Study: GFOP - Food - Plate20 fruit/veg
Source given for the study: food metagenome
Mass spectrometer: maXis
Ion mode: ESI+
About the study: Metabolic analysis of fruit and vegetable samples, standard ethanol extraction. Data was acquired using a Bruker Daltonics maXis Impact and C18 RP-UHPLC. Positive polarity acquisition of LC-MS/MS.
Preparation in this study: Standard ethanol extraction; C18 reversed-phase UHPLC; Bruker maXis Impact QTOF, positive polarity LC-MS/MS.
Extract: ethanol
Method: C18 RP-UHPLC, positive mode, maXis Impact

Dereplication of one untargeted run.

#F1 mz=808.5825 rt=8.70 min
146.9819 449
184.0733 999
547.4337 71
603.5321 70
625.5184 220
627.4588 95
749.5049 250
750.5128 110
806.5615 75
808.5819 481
Formula only (level 4): C44H84NO8P, [M+Na]+.
Peak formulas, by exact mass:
- 146.9819 = C2H5NaO4P+
- 603.5321 = C37H72NaO4+
- 808.5819 = precursor

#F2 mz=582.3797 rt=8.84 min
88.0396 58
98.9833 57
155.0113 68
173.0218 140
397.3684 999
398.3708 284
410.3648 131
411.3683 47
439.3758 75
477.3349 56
Composition C28H57NO9P+; not identified further. Class: Glycerophospholipids. Estimated probability 0.99.
Peak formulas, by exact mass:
- 88.0396 = C3H6NO2+
- 98.9833 = H4O4P+
- 155.0113 = C3H8O5P+
- 173.0218 = C3H10O6P+
- 397.3684 = C25H49O3+
- 477.3349 = C25H50O6P+

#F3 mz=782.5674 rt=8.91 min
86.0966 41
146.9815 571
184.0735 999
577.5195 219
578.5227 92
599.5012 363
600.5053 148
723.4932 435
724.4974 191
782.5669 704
Composition C42H82NNaO8P+; not identified further. Class: Glycerophospholipids. Estimated probability 0.97.
Peak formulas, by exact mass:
- 86.0966 = C5H12N+
- 146.9815 = C2H5NaO4P+
- 577.5195 = C37H69O4+
- 723.4932 = C39H73NaO8P+ loss of C3H9N
- 782.5669 = precursor

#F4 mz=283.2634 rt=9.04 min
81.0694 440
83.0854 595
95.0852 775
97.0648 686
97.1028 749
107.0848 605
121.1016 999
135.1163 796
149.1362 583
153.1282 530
Composition C18H35O2+; not identified further. May be an in-source fragment. Estimated probability 1.00.
Peak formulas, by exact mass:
- 81.0694 = C6H9+
- 83.0854 = C6H11+
- 95.0852 = C7H11+
- 97.0648 = C6H9O+
- 107.0848 = C8H11+
- 121.1016 = C9H13+
- 135.1163 = C10H15+
- 153.1282 = C10H17O+

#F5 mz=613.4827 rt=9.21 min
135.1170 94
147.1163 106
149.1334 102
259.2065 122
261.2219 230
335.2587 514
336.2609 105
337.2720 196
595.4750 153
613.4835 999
Ion C39H65O5+, likely [M+H]+ of C39H64O5; structure open. Class: Glycerolipids. Estimated probability 0.93.
Peak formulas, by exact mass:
- 135.1170 = C10H15+
- 147.1163 = C11H15+
- 149.1334 = C11H17+
- 259.2065 = C18H27O+
- 261.2219 = C18H29O+
- 335.2587 = C21H35O3+
- 613.4835 = precursor

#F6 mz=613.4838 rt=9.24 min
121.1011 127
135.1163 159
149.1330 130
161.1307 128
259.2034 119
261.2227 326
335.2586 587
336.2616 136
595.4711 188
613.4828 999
Ion C39H65O5+, likely [M+H]+ of C39H64O5; structure open. Class: Glycerolipids. Estimated probability 0.94.
Peak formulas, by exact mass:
- 121.1011 = C9H13+
- 135.1163 = C10H15+
- 149.1330 = C11H17+
- 335.2586 = C21H35O3+
- 595.4711 = C39H63O4+ loss of H2O
- 613.4828 = precursor

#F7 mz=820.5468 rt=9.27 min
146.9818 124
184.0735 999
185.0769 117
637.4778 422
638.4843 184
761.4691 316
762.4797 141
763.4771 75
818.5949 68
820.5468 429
Composition C44H80NNaO9P+; not identified further. Class: Glycerophospholipids. Estimated probability 0.94.
Peak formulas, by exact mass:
- 146.9818 = C2H5NaO4P+
- 762.4797 = C41H72NaO9P+•
- 820.5468 = precursor

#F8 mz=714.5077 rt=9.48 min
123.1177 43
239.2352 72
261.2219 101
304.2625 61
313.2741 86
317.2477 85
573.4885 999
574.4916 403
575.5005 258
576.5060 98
[M+H]+ of PE 34:3, C39H72NO8P (rule-based lipid annotation).
Peak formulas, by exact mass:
- 123.1177 = C9H15+
- 261.2219 = C18H29O+
- 304.2625 = C20H34NO+
- 313.2741 = C19H37O3+
- 317.2477 = C21H33O2+
- 573.4885 = C37H65O4+

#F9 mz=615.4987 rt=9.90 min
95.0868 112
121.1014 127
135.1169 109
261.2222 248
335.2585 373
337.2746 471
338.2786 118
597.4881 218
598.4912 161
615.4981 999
Best ion formula, uncertain: C39H67O5+.
Peak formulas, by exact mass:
- 121.1014 = C9H13+
- 135.1169 = C10H15+
- 261.2222 = C18H29O+
- 335.2585 = C21H35O3+
- 337.2746 = C21H37O3+
- 597.4881 = C39H65O4+ loss of H2O
- 615.4981 = precursor

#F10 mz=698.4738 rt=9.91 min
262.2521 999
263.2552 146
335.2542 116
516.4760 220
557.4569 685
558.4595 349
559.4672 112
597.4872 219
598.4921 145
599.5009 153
Composition C38H69NO8P+; not identified further. Class: Glycerophospholipids. Estimated probability 0.99.
Peak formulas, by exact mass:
- 262.2521 = C18H32N+
- 516.4760 = C34H62NO2+
- 557.4569 = C36H61O4+

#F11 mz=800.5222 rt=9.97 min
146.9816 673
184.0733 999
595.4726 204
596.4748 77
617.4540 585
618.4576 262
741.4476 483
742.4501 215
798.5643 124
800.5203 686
Composition C44H76NNaO8P+; not identified further. Class: Glycerophospholipids. Estimated probability 0.98.
Peak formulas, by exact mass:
- 146.9816 = C2H5NaO4P+
- 595.4726 = C39H63O4+
- 741.4476 = C41H67NaO8P+ loss of C3H9N
- 800.5203 = precursor

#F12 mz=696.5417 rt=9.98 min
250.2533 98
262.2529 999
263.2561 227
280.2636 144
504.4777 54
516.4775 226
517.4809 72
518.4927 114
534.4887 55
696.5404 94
Ion C40H74NO8+, likely [M+H]+ of C40H73NO8; structure open. Class: Sphingolipids. Estimated probability 0.99.
Peak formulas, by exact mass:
- 250.2533 = C17H32N+
- 262.2529 = C18H32N+
- 280.2636 = C18H34NO+
- 504.4777 = C33H62NO2+
- 516.4775 = C34H62NO2+
- 518.4927 = C34H64NO2+
- 534.4887 = C34H64NO3+
- 696.5404 = precursor

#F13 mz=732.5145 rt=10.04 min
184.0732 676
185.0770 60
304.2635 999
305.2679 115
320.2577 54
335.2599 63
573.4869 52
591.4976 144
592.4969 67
No confident match or formula.

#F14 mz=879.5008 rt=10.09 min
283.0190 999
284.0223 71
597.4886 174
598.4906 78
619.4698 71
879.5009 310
Lipid PI 36:5 (C45H77O13P, [M+Na]+); chains and positions are not fixed. Estimated probability 0.96.
Peak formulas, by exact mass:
- 283.0190 = C6H13NaO9P+
- 597.4886 = C39H65O4+
- 879.5009 = precursor

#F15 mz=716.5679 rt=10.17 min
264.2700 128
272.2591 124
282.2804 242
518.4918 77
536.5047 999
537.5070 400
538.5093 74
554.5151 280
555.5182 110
Ion C40H78NO9+, likely [M+H]+ of C40H77NO9; structure open. Class: Sphingolipids. Estimated probability 0.99.
Peak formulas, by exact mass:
- 272.2591 = C16H34NO2+
- 518.4918 = C34H64NO2+
- 536.5047 = C34H66NO3+
- 554.5151 = C34H68NO4+

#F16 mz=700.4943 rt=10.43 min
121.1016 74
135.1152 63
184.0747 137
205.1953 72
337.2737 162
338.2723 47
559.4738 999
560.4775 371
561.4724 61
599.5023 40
Composition C38H71NO8P+; not identified further. Class: Glycerophospholipids. Estimated probability 1.00.
Peak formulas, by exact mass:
- 121.1016 = C9H13+
- 184.0747 = C12H10NO+
- 205.1953 = C15H25+
- 337.2737 = C21H37O3+
- 559.4738 = C36H63O4+

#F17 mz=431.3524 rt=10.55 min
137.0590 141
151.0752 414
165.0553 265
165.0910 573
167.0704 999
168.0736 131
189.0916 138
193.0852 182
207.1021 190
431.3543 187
Best ion formula, uncertain: C28H47O3+. Estimated probability 0.72.
Peak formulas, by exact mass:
- 137.0590 = C8H9O2+
- 151.0752 = C9H11O2+
- 165.0553 = C9H9O3+
- 165.0910 = C10H13O2+
- 167.0704 = C9H11O3+
- 189.0916 = C12H13O2+
- 193.0852 = C11H13O3+
- 207.1021 = C12H15O3+
- 431.3543 = precursor

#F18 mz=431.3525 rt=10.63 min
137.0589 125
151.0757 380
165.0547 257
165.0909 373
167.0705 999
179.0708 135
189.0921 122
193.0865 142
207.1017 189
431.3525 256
Best ion formula, uncertain: C28H47O3+. Estimated probability 0.72.
Peak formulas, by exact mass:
- 137.0589 = C8H9O2+
- 151.0757 = C9H11O2+
- 165.0547 = C9H9O3+
- 165.0909 = C10H13O2+
- 167.0705 = C9H11O3+
- 179.0708 = C10H11O3+
- 193.0865 = C11H13O3+
- 207.1017 = C12H15O3+
- 431.3525 = precursor

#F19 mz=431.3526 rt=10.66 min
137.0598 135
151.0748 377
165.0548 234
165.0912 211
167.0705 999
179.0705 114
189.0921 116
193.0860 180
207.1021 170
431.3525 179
Best ion formula, uncertain: C28H47O3+. Estimated probability 0.72.
Peak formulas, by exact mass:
- 137.0598 = C8H9O2+
- 151.0748 = C9H11O2+
- 165.0548 = C9H9O3+
- 165.0912 = C10H13O2+
- 167.0705 = C9H11O3+
- 179.0705 = C10H11O3+
- 193.0860 = C11H13O3+
- 207.1021 = C12H15O3+
- 431.3525 = precursor

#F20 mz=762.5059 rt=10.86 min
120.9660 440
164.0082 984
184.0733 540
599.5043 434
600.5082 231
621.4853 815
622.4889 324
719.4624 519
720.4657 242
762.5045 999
Composition C41H74NNaO8P+; not identified further. Class: Glycerophospholipids. Estimated probability 0.95.
Peak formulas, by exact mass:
- 164.0082 = C2H8NNaO4P+
- 599.5043 = C39H67O4+
- 719.4624 = C39H69NaO8P+ loss of C2H5N
- 762.5045 = precursor

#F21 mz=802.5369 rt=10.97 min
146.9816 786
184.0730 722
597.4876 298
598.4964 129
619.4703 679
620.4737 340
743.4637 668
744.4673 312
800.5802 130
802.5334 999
Composition C44H78NNaO8P+; not identified further. Class: Glycerophospholipids. Estimated probability 0.94.
Peak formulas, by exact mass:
- 146.9816 = C2H5NaO4P+
- 597.4876 = C39H65O4+
- 743.4637 = C41H69NaO8P+ loss of C3H9N
- 802.5334 = precursor

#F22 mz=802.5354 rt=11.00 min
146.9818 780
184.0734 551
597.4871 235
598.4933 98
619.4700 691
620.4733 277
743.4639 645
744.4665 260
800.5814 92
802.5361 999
Ion C44H78NNaO8P+, likely [M+Na]+ of C44H78NO8P; structure open. Class: Glycerophospholipids. Estimated probability 0.91.
Peak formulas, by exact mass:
- 146.9818 = C2H5NaO4P+
- 743.4639 = C41H69NaO8P+ loss of C3H9N
- 802.5361 = precursor

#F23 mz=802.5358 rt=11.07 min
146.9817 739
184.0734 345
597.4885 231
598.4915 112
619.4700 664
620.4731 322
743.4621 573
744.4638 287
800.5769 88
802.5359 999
Ion C44H78NNaO8P+, likely [M+Na]+ of C44H78NO8P; structure open. Class: Glycerophospholipids. Estimated probability 0.90.
Peak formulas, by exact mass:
- 146.9817 = C2H5NaO4P+
- 597.4885 = C39H65O4+
- 743.4621 = C41H69NaO8P+ loss of C3H9N
- 802.5359 = precursor

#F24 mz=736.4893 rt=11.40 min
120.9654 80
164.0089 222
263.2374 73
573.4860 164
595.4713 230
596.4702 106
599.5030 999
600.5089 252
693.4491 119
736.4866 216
Ion C39H72NNaO8P+, likely [M+Na]+ of C39H72NO8P; structure open. Class: Glycerophospholipids. Estimated probability 0.96.
Peak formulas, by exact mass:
- 164.0089 = C2H8NNaO4P+
- 263.2374 = C18H31O+
- 693.4491 = C37H67NaO8P+ loss of C2H5N
- 736.4866 = precursor

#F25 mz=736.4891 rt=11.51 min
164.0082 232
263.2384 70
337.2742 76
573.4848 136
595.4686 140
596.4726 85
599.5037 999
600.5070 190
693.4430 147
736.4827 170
Ion C39H72NNaO8P+, likely [M+Na]+ of C39H72NO8P; structure open. Class: Glycerophospholipids. Estimated probability 0.97.
Peak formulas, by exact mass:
- 164.0082 = C2H8NNaO4P+
- 337.2742 = C21H37O3+
- 573.4848 = C35H66NaO4+
- 595.4686 = C37H64NaO4+
- 736.4827 = precursor

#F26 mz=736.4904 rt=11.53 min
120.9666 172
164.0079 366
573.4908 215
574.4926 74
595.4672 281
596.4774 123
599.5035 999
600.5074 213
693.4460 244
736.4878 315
Ion C39H72NNaO8P+, likely [M+Na]+ of C39H72NO8P; structure open. Class: Glycerophospholipids. Estimated probability 0.97.
Peak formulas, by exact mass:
- 164.0079 = C2H8NNaO4P+
- 595.4672 = C37H64NaO4+
- 596.4774 = C33H68NNaO4P+
- 693.4460 = C37H67NaO8P+ loss of C2H5N
- 736.4878 = precursor

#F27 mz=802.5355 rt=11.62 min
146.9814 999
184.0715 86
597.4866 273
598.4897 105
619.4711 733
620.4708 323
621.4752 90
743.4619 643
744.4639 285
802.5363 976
Lipid PC 36:5 (C44H78NO8P, [M+Na]+); chains and positions are not fixed. Estimated probability 0.98.
Peak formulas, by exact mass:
- 146.9814 = C2H5NaO4P+
- 743.4619 = C41H69NaO8P+ loss of C3H9N
- 802.5363 = precursor

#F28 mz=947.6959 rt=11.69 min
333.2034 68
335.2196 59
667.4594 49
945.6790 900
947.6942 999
Not annotated.

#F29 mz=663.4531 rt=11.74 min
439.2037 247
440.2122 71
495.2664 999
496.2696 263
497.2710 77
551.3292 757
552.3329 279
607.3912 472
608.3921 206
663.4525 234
Putatively Tris(2,4-di-tert-butylphenyl)phosphate (C42H63O4P, [M+H]+): CC(C)(C)c1ccc(OP(=O)(Oc2ccc(C(C)(C)C)cc2C(C)(C)C)Oc2ccc(C(C)(C)C)cc2C(C)(C)C)c(C(C)(C)C)c1. Compound class: Organic acids and derivatives / Organic phosphoric acids and derivatives.
Peak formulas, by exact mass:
- 439.2037 = C26H32O4P+
- 495.2664 = C30H40O4P+
- 551.3292 = C34H48O4P+
- 607.3912 = C38H56O4P+ loss of C4H8
- 663.4525 = precursor

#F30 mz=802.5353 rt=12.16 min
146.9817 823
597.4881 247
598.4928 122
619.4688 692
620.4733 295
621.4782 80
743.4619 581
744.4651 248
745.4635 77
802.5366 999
Lipid PC 36:5 (C44H78NO8P, [M+Na]+); chains and positions are not fixed. Estimated probability 0.98.
Peak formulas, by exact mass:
- 146.9817 = C2H5NaO4P+
- 597.4881 = C39H65O4+
- 743.4619 = C41H69NaO8P+ loss of C3H9N
- 802.5366 = precursor
